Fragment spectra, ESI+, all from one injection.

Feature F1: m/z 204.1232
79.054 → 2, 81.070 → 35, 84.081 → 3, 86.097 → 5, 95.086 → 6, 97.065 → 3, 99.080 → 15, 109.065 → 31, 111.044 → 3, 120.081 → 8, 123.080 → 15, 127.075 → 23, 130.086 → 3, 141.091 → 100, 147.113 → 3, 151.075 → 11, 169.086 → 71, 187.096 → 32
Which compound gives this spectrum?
Assigned ions: 169.086 C9H13O3+, 141.091 C8H13O2+. Ion C9H18NO4+, likely [M+NH4]+ of C9H14O4; structure open. Eluted at 2.3 min.

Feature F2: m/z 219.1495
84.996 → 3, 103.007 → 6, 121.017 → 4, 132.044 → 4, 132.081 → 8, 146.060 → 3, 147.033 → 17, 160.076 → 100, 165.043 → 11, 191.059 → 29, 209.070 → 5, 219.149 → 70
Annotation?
Peaks explained: 160.076 C10H10NO+, 132.081 C9H10N+, 132.044 C8H6NO+. Ion formula C13H19N2O+; adduct and structure open. Eluted at 2.3 min.

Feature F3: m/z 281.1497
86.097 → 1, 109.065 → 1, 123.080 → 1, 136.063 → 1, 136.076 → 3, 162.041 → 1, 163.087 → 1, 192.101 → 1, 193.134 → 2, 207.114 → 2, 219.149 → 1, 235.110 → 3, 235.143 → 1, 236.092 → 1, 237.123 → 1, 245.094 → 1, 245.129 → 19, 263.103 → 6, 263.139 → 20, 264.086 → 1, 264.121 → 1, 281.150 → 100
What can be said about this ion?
Main product ions: 263.139 C14H19N2O3+, 245.129 C14H17N2O2+, 237.123 C12H17N2O3+, 193.134 C11H17N2O+, 136.076 C8H10NO+, 86.097 C5H12N+. Ion formula C14H21N2O4+; adduct and structure open. Eluted at 2.3 min.
Chance of each structure for C14H20N2O4 [M+H]+: NCCCC(NC(Cc1ccccc1)C(=O)O)C(=O)O, p=0.15; 2,5-bis(propylamino)terephthalic acid, CCCNc1cc(C(=O)O)c(NCCC)cc1C(=O)O, p=0.09; none of these, p=0.76

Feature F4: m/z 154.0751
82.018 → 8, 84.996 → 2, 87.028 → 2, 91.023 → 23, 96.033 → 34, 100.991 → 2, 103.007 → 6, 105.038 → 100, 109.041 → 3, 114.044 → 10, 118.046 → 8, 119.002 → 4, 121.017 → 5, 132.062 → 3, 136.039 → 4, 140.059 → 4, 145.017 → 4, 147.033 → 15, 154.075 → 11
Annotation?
Not annotated. Eluted at 2.3 min.

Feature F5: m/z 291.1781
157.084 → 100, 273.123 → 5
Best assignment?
Ion formula C12H28NaO6+; adduct and structure open. Eluted at 2.3 min.

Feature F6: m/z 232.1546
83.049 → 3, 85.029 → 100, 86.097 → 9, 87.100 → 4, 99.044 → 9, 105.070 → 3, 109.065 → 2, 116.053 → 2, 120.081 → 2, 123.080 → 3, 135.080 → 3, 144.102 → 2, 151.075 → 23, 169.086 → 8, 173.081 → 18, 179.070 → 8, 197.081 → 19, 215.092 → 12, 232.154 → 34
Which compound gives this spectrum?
Main product ions: 173.081 C8H13O4+, 151.075 C9H11O2+, 85.029 C4H5O2+. CAR 4:0, C11H21NO4, [M+H]+; acylcarnitine by its class-specific fragments. Eluted at 2.3 min.

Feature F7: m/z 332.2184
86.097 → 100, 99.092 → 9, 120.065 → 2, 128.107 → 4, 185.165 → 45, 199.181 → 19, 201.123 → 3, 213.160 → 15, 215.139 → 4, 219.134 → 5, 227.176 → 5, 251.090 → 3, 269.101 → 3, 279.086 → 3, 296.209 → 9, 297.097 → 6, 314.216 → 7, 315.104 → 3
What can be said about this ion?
Main product ions: 219.134 C9H19N2O4+, 213.160 C11H21N2O2+, 199.181 C11H23N2O+, 185.165 C10H21N2O+, 99.092 C5H11N2+, 86.097 C5H12N+. Ion C15H30N3O5+, likely [M+H]+ of C15H29N3O5; structure open. Class: Polypeptides. Eluted at 2.4 min.
Chance of each structure for C15H29N3O5 [M+H]+: Ile-Val-Thr, CCC(C)C(N)C(=O)NC(C(=O)NC(C(=O)O)C(C)O)C(C)C, p=0.26; Leu-Val-Thr, CC(C)CC(N)C(=O)NC(C(=O)NC(C(=O)O)C(C)O)C(C)C, p=0.21; none of these, p=0.53

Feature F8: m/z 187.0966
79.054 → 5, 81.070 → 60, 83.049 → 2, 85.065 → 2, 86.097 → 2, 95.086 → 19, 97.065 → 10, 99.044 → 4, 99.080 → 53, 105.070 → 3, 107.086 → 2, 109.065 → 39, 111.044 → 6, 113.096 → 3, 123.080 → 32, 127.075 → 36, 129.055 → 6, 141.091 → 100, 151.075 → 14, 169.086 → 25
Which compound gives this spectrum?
Fragments: 141.091 C8H13O2+, 109.065 C7H9O+, 99.080 C6H11O+, 81.070 C6H9+. Ion formula C9H15O4+; adduct and structure open. Eluted at 2.4 min.

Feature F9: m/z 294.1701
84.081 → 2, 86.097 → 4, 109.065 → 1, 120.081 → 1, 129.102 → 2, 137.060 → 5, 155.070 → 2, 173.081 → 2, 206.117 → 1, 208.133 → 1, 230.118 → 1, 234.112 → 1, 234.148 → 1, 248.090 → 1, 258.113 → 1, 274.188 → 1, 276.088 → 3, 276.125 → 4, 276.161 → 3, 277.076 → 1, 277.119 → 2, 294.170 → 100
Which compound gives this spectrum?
Main product ions: 155.070 C8H11O3+, 137.060 C8H9O2+, 86.097 C5H12N+. Ion formula C16H24NO4+; adduct and structure open. Eluted at 2.4 min.

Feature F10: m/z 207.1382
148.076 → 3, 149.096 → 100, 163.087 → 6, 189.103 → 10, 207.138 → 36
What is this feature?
Ion formula C13H19O2+; adduct and structure open. Eluted at 2.5 min.

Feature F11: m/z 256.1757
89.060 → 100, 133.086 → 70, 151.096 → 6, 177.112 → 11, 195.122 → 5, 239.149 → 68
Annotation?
Best structure, with high confidence: pentaethylene glycol, OCCOCCOCCOCCOCCO (C10H22O6, [M+NH4]+). Class: Organooxygen compounds. Eluted at 2.5 min.
Chance of each structure for C10H22O6 [M+NH4]+: pentaethylene glycol, OCCOCCOCCOCCOCCO, p=0.91; none of these, p=0.09

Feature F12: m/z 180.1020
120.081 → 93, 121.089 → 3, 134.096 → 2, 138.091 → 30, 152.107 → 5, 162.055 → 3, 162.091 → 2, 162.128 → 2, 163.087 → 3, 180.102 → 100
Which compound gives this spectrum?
Fragments: 138.091 C8H12NO+, 134.096 C9H12N+, 120.081 C8H10N+. Level 3: related to the [M+H]+ ion of N-acetylphenylalanine, CC(=O)NC(Cc1ccccc1)C(=O)O, with -CO (-27.9949 Da). (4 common, 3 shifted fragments) Formula C10H13NO2, [M+H]+. The link is tentative. Eluted at 2.5 min.

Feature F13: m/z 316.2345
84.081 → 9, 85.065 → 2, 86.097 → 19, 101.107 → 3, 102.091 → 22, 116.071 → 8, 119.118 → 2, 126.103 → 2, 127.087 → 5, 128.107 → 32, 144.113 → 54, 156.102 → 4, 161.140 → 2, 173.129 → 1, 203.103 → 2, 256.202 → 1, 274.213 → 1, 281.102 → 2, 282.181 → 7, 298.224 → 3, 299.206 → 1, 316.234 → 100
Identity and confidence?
Assigned ions: 144.113 C6H14N3O+, 128.107 C7H14NO+. Ion C14H30N5O3+, likely [M+H]+ of C14H29N5O3; structure open. Class: Carboxylic acids and derivatives. Eluted at 2.5 min.

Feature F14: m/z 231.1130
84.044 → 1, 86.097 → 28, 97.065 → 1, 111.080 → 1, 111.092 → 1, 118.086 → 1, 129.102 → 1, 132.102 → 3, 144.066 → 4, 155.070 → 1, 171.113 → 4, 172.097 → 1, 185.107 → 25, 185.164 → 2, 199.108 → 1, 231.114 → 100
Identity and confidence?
Not annotated. Eluted at 2.5 min.

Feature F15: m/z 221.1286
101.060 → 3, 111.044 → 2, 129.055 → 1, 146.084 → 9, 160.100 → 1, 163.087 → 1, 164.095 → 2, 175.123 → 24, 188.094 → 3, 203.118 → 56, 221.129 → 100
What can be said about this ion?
Ion C12H17N2O2+, likely [M+H]+ of C12H16N2O2; structure open. Eluted at 2.5 min.

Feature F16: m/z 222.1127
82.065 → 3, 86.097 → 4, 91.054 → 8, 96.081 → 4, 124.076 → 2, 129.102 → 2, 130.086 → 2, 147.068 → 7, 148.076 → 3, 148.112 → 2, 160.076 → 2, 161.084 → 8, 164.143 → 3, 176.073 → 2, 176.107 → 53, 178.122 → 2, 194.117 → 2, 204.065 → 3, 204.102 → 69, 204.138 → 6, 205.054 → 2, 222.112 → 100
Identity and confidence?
Ion C12H16NO3+, likely [M+H]+ of C12H15NO3; structure open. Eluted at 2.6 min.

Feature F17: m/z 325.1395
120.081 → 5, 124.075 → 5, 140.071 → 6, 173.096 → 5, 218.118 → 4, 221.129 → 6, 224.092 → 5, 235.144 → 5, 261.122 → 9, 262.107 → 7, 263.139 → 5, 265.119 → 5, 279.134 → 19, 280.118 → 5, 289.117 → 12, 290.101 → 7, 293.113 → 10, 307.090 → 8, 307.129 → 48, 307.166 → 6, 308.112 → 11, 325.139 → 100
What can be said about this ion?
Peaks explained: 307.129 C15H19N2O5+, 293.113 C14H17N2O5+, 290.101 C15H16NO5+, 279.134 C14H19N2O4+, 262.107 C14H16NO4+, 221.129 C12H17N2O2+. Ion formula C15H21N2O6+; adduct and structure open. Eluted at 2.6 min.

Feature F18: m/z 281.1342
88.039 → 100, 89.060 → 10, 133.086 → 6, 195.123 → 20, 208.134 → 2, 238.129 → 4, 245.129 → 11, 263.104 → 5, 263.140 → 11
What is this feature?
Fragments: 195.123 C8H19O5+, 89.060 C4H9O2+, 88.039 C3H6NO2+. Ion C10H21N2O7+, likely [M+H]+ of C10H20N2O7; structure open. Class: Carboxylic acids and derivatives. Eluted at 2.6 min.
Chance of each structure for C10H20N2O7 [M+H]+: 2-[2-[2-(2-carbamoyloxyethoxy)ethoxy]ethoxy]ethyl carbamate, NC(=O)OCCOCCOCCOCCOC(N)=O, p=0.35; NC(=O)NC(=O)OCCOCCOCCOCCO (in silico), p=0.12; none of these, p=0.53

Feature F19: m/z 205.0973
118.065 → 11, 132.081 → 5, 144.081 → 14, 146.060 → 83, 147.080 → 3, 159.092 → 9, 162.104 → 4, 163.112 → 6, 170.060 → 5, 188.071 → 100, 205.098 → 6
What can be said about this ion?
Assigned ions: 188.071 C11H10NO2+, 146.060 C9H8NO+, 144.081 C10H10N+, 118.065 C8H8N+. [M+H]+ of Tryptophan (C11H12N2O2); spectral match. NC(Cc1c[nH]c2ccccc12)C(=O)O Could also be O=C(O)CNCc1c[nH]c2ccccc12. Class: Organoheterocyclic compounds > Indoles and derivatives. Eluted at 2.6 min.

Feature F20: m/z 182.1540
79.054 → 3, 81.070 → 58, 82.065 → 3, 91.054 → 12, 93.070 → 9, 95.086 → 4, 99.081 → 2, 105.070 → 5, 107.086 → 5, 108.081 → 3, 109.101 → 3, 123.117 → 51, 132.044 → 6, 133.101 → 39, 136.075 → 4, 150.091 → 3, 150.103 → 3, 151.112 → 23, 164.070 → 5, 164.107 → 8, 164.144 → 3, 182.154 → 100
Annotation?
Assigned ions: 151.112 C10H15O+, 123.117 C9H15+, 91.054 C7H7+, 81.070 C6H9+. Ion formula C11H20NO+; adduct and structure open. Eluted at 2.7 min.

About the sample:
Source given for the study: environmental samples
Instrument: Q Exactive
Preparation in this study: DOM solid-phase extracted on PPL cartridges, eluted with methanol; LC-MS on Q Exactive.
Setting: water depth 2 m
Extract: PPL solid-phase extraction, methanol
Material: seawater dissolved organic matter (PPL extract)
Project: DOM - Patagonia Fjord
Repository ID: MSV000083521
